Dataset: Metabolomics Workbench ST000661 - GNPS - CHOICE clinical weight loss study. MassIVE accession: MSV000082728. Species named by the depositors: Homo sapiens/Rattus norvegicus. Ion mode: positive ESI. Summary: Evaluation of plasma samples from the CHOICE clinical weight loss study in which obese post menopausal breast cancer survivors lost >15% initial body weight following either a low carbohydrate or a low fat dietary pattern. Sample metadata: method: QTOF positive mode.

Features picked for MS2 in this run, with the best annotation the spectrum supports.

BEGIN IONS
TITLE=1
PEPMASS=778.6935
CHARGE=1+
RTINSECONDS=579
778.6926 999 precursor
589.5201 261 C38H69O4+
575.5041 190 C37H67O4+
561.4879 505 C36H65O4+
547.4728 193 C35H63O4+
533.4573 182 C34H61O4+
519.4413 455 C33H59O4+
491.4103 186 C31H55O4+
481.4262 684 C30H57O4+
479.4107 181 C30H55O4+
END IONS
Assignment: Lipid: TG 45:2 (C48H88O6, [M+NH4]+).

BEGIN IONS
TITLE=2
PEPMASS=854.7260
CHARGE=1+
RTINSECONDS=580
854.7228 999 precursor
837.6965 110 C54H93O6+ loss of NH3
821.6608 436
599.5046 100 C39H67O4+
597.4894 73 C39H65O4+
559.4750 86 C36H63O4+
557.4583 150 C36H61O4+
541.4257 57 C35H57O4+
533.4556 68 C34H61O4+
505.4260 66 C32H57O4+
END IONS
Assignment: [M+NH4]+ of TG 51:6, C54H92O6 (rule-based lipid annotation).

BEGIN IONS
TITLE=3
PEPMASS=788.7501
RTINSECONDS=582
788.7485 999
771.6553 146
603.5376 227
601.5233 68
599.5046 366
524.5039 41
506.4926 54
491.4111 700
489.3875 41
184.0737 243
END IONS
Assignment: No confident match or formula.
